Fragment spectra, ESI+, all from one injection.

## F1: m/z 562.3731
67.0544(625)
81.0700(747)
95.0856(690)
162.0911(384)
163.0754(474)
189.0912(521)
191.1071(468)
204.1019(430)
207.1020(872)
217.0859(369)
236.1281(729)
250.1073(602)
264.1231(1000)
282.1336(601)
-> Best ion formula, uncertain: C32H52NO7+. Confidence 0.59. It comes off at 8.3 min.
Structure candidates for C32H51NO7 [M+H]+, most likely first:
  C=CC=CC(C)C(OC(N)=O)C(C)C(O)C(C)CC(C)=CC(C)C(O)C(C)C=CC(O)CC1OC(=O)C=CC1C: 11%
  something else: 89%
Peak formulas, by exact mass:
  67.0544 = C5H7+
  81.0700 = C6H9+
  95.0856 = C7H11+
  162.0911 = C10H12NO+
  163.0754 = C10H11O2+
  189.0912 = C12H13O2+
  191.1071 = C12H15O2+
  204.1019 = C12H14NO2+
  207.1020 = C12H15O3+
  217.0859 = C13H13O3+
  236.1281 = C13H18NO3+
  250.1073 = C13H16NO4+
  264.1231 = C14H18NO4+
  282.1336 = C14H20NO5+

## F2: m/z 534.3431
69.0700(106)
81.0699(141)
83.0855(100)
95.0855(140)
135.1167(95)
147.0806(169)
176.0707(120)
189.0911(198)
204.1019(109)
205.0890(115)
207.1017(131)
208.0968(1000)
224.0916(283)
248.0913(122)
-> Ion C30H48NO7+, likely [M+H]+ of C30H47NO7; structure open. Confidence 0.77. It comes off at 8.3 min.
Peak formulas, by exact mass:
  69.0700 = C5H9+
  81.0699 = C6H9+
  83.0855 = C6H11+
  95.0855 = C7H11+
  135.1167 = C10H15+
  147.0806 = C10H11O+
  176.0707 = C10H10NO2+
  189.0911 = C12H13O2+
  204.1019 = C12H14NO2+
  205.0890 = C15H11N+•
  207.1017 = C12H15O3+
  208.0968 = C11H14NO3+
  224.0916 = C11H14NO4+
  248.0913 = C13H14NO4+

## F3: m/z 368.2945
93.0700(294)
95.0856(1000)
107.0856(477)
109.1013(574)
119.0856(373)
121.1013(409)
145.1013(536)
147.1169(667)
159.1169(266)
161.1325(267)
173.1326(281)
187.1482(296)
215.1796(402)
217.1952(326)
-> Best ion formula, uncertain: C25H38NO+. Confidence 0.79. It comes off at 8.5 min.
Peak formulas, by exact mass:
  93.0700 = C7H9+
  95.0856 = C7H11+
  107.0856 = C8H11+
  109.1013 = C8H13+
  119.0856 = C9H11+
  121.1013 = C9H13+
  145.1013 = C11H13+
  147.1169 = C11H15+
  159.1169 = C12H15+
  161.1325 = C12H17+
  173.1326 = C13H17+ loss of C12H21NO
  187.1482 = C14H19+ loss of C11H19NO
  215.1796 = C16H23+ loss of C9H15NO
  217.1952 = C16H25+ loss of C9H13NO

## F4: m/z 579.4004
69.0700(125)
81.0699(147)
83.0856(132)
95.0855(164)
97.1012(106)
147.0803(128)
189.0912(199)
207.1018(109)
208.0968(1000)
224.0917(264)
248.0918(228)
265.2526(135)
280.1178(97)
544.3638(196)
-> Ion C32H55N2O7+, likely [M+NH4]+ of C32H51NO7; structure open. Confidence 0.94. It comes off at 8.5 min.
Peak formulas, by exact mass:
  69.0700 = C5H9+
  81.0699 = C6H9+
  83.0856 = C6H11+
  95.0855 = C7H11+
  97.1012 = C7H13+
  147.0803 = C10H11O+
  189.0912 = C12H13O2+
  207.1018 = C12H15O3+
  208.0968 = C11H14NO3+
  224.0917 = C11H14NO4+
  248.0918 = C13H14NO4+
  265.2526 = C18H33O+
  280.1178 = C14H18NO5+
  544.3638 = C32H50NO6+ loss of H2O + NH3

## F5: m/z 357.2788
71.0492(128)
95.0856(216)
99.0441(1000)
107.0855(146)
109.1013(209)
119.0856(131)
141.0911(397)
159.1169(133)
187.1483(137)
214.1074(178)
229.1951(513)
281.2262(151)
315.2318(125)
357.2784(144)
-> Best ion formula, uncertain: C24H37O2+. Confidence 0.78. It comes off at 8.6 min.
Peak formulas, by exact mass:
  71.0492 = C4H7O+
  95.0856 = C7H11+
  99.0441 = C5H7O2+
  107.0855 = C8H11+
  109.1013 = C8H13+
  119.0856 = C9H11+
  141.0911 = C8H13O2+
  159.1169 = C12H15+ loss of C12H22O2
  187.1483 = C14H19+ loss of C10H18O2
  229.1951 = C17H25+ loss of C7H12O2
  281.2262 = C21H29+ loss of C3H8O2
  315.2318 = C21H31O2+ loss of C3H6
  357.2784 = C24H37O2+ precursor

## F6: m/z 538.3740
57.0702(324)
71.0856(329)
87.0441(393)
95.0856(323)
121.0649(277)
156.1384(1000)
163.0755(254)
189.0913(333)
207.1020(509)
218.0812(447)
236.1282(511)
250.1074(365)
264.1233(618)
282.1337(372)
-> Ion formula C30H52NO7+; adduct and structure open. Confidence 0.98. It comes off at 8.6 min.
Peak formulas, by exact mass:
  57.0702 = C4H9+
  71.0856 = C5H11+
  87.0441 = C4H7O2+
  95.0856 = C7H11+
  121.0649 = C8H9O+
  156.1384 = C9H18NO+
  163.0755 = C10H11O2+
  189.0913 = C12H13O2+
  207.1020 = C12H15O3+
  218.0812 = C12H12NO3+
  236.1282 = C13H18NO3+
  250.1074 = C13H16NO4+
  264.1233 = C14H18NO4+
  282.1337 = C14H20NO5+

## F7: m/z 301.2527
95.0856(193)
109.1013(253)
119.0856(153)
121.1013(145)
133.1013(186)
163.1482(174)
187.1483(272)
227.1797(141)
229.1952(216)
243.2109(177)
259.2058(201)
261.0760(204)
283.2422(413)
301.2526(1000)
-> Ion formula C21H33O+; adduct and structure open. Confidence 0.99. It comes off at 8.9 min.
Peak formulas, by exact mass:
  95.0856 = C7H11+
  109.1013 = C8H13+ loss of C13H20O
  119.0856 = C9H11+ loss of C12H22O
  121.1013 = C9H13+ loss of C12H20O
  133.1013 = C10H13+ loss of C11H20O
  163.1482 = C12H19+ loss of C9H14O
  187.1483 = C14H19+ loss of C7H14O
  227.1797 = C17H23+ loss of C4H10O
  229.1952 = C17H25+ loss of C4H8O
  243.2109 = C18H27+ loss of C3H6O
  259.2058 = C18H27O+ loss of C3H6
  283.2422 = C21H31+ loss of H2O
  301.2526 = C21H33O+ precursor

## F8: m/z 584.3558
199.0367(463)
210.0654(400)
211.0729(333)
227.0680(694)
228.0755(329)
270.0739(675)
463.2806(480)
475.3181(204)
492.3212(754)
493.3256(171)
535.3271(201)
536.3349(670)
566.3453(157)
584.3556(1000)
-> Ion formula C32H51NNaO7+; adduct and structure open. Another ion of the same compound would help confirm this. Confidence 0.92. It comes off at 8.9 min.
Peak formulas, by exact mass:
  199.0367 = C10H8NaO3+
  210.0654 = C12H11NaO2+•
  211.0729 = C12H12NaO2+
  227.0680 = C12H12NaO3+
  228.0755 = C12H13NaO3+•
  270.0739 = C13H13NNaO4+
  463.2806 = C28H40NaO4+ loss of C4H11NO3
  475.3181 = C30H44NaO3+ loss of C2H7NO4
  492.3212 = C30H45NaO4+•
  536.3349 = C31H47NNaO5+ loss of CH4O2
  566.3453 = C32H49NNaO6+ loss of H2O
  584.3556 = C32H51NNaO7+ precursor

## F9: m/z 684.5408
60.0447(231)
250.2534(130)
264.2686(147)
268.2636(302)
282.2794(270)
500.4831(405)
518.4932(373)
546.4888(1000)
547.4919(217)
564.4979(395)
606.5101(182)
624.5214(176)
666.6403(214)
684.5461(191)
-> Best ion formula, uncertain: C39H74NO8+. Confidence 0.77. It comes off at 8.9 min.
Peak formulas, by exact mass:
  60.0447 = C2H6NO+
  250.2534 = C17H32N+
  264.2686 = C18H34N+
  268.2636 = C17H34NO+
  282.2794 = C18H36NO+
  500.4831 = C34H62NO+ loss of C5H12O7
  518.4932 = C34H64NO2+ loss of C5H10O6
  546.4888 = C35H64NO3+ loss of C4H10O5
  564.4979 = C35H66NO4+ loss of C4H8O4
  606.5101 = C37H68NO5+ loss of C2H6O3
  624.5214 = C37H70NO6+ loss of C2H4O2
  684.5461 = C39H74NO8+ precursor

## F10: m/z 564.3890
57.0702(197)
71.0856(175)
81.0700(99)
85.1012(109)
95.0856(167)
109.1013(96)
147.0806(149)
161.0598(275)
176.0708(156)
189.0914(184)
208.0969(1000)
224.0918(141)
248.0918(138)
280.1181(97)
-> Best ion formula, uncertain: C32H54NO7+. Confidence 0.63. It comes off at 9.0 min.
Peak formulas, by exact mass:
  57.0702 = C4H9+
  71.0856 = C5H11+
  81.0700 = C6H9+
  85.1012 = C6H13+
  95.0856 = C7H11+
  109.1013 = C8H13+
  147.0806 = C10H11O+
  161.0598 = C10H9O2+
  176.0708 = C10H10NO2+
  189.0914 = C12H13O2+
  208.0969 = C11H14NO3+
  224.0918 = C11H14NO4+
  248.0918 = C13H14NO4+
  280.1181 = C14H18NO5+

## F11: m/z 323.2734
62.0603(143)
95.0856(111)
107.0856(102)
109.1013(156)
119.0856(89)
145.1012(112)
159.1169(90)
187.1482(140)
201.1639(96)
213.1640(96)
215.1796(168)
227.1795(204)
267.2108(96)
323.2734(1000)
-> Ion formula C24H35+; adduct and structure open. Confidence 0.94. It comes off at 9.0 min.
Peak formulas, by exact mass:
  95.0856 = C7H11+
  107.0856 = C8H11+
  109.1013 = C8H13+
  119.0856 = C9H11+
  145.1012 = C11H13+ loss of C13H22
  159.1169 = C12H15+ loss of C12H20
  187.1482 = C14H19+ loss of C10H16
  201.1639 = C15H21+ loss of C9H14
  213.1640 = C16H21+ loss of C8H14
  215.1796 = C16H23+ loss of C8H12
  227.1795 = C17H23+ loss of C7H12
  267.2108 = C20H27+ loss of C4H8
  323.2734 = C24H35+ precursor

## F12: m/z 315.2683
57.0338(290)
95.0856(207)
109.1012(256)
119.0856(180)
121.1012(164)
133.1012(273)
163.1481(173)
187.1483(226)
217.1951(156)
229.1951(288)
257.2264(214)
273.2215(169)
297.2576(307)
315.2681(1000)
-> Ion formula C22H35O+; adduct and structure open. Confidence 0.99. It comes off at 9.3 min.
Structure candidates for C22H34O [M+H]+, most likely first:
  C=CC1(C)CC=C2C(CCC3C(C)(C(=O)CC)CCCC23C)C1: 12%
  something else: 88%
Peak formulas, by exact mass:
  57.0338 = C3H5O+
  95.0856 = C7H11+
  109.1012 = C8H13+
  119.0856 = C9H11+ loss of C13H24O
  121.1012 = C9H13+ loss of C13H22O
  133.1012 = C10H13+ loss of C12H22O
  163.1481 = C12H19+ loss of C10H16O
  187.1483 = C14H19+ loss of C8H16O
  217.1951 = C16H25+ loss of C6H10O
  229.1951 = C17H25+ loss of C5H10O
  257.2264 = C19H29+ loss of C3H6O
  273.2215 = C19H29O+ loss of C3H6
  297.2576 = C22H33+ loss of H2O
  315.2681 = C22H35O+ precursor

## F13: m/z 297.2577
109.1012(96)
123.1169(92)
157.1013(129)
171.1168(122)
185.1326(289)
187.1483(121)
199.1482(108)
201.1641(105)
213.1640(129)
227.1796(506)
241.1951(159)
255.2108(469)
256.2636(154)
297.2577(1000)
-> Ion formula C22H33+; adduct and structure open. Confidence 0.92. It comes off at 9.3 min.
Peak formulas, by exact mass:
  109.1012 = C8H13+ loss of C14H20
  123.1169 = C9H15+ loss of C13H18
  157.1013 = C12H13+ loss of C10H20
  171.1168 = C13H15+ loss of C9H18
  185.1326 = C14H17+ loss of C8H16
  187.1483 = C14H19+ loss of C8H14
  199.1482 = C15H19+ loss of C7H14
  201.1641 = C15H21+ loss of C7H12
  213.1640 = C16H21+ loss of C6H12
  227.1796 = C17H23+ loss of C5H10
  241.1951 = C18H25+ loss of C4H8
  255.2108 = C19H27+ loss of C3H6
  297.2577 = C22H33+ precursor

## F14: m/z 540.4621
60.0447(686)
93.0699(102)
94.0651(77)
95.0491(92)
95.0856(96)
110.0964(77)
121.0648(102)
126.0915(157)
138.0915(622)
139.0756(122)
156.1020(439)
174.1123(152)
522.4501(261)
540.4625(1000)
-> Formula only (level 4): C32H61NO5, [M+H]+. It comes off at 9.4 min.
Peak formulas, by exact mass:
  60.0447 = C2H6NO+
  93.0699 = C7H9+
  94.0651 = C6H8N+
  95.0491 = C6H7O+
  95.0856 = C7H11+
  110.0964 = C7H12N+
  121.0648 = C8H9O+
  126.0915 = C7H12NO+
  138.0915 = C8H12NO+
  139.0756 = C8H11O2+
  156.1020 = C8H14NO2+
  174.1123 = C8H16NO3+
  522.4501 = C32H60NO4+ loss of H2O
  540.4625 = C32H62NO5+ precursor

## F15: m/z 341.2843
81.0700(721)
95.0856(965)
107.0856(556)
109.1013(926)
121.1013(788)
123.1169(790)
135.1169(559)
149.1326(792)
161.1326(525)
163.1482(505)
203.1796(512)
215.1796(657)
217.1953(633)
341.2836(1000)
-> Ion formula C24H37O+; adduct and structure open. Confidence 0.99. It comes off at 9.5 min.
Peak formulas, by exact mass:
  81.0700 = C6H9+
  95.0856 = C7H11+
  107.0856 = C8H11+
  109.1013 = C8H13+
  121.1013 = C9H13+
  123.1169 = C9H15+
  135.1169 = C10H15+
  149.1326 = C11H17+ loss of C13H20O
  161.1326 = C12H17+ loss of C12H20O
  163.1482 = C12H19+ loss of C12H18O
  203.1796 = C15H23+ loss of C9H14O
  215.1796 = C16H23+ loss of C8H14O
  217.1953 = C16H25+ loss of C8H12O
  341.2836 = C24H37O+ precursor

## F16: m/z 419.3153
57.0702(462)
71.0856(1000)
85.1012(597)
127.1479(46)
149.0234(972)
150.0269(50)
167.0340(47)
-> Ion formula C26H43O4+; adduct and structure open. Class: Benzene and substituted derivatives. Confidence 1.00. It comes off at 9.6 min.
Peak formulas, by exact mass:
  57.0702 = C4H9+
  71.0856 = C5H11+
  85.1012 = C6H13+
  127.1479 = C9H19+
  149.0234 = C8H5O3+
  167.0340 = C8H7O4+

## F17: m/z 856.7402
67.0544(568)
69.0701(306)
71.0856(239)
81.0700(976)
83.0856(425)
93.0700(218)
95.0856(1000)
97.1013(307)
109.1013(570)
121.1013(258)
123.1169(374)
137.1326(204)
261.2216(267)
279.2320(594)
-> Best ion formula, uncertain: C54H98NO6+. It comes off at 12.0 min.
Peak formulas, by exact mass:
  67.0544 = C5H7+
  69.0701 = C5H9+
  71.0856 = C5H11+
  81.0700 = C6H9+
  83.0856 = C6H11+
  93.0700 = C7H9+
  95.0856 = C7H11+
  97.1013 = C7H13+
  109.1013 = C8H13+
  121.1013 = C9H13+
  123.1169 = C9H15+
  137.1326 = C10H17+
  261.2216 = C18H29O+
  279.2320 = C18H31O2+

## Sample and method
Sample origin: Alternaria
Mass spectrometer: Q Exactive
Study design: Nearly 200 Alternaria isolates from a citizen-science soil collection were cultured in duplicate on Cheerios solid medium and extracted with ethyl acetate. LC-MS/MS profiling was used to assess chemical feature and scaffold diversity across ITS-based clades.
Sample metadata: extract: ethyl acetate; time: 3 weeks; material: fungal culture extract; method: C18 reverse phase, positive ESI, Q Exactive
Study: Chemical and Genetic Fungal Diversity
Tags: LCMS, ALTERNARIA
Accession: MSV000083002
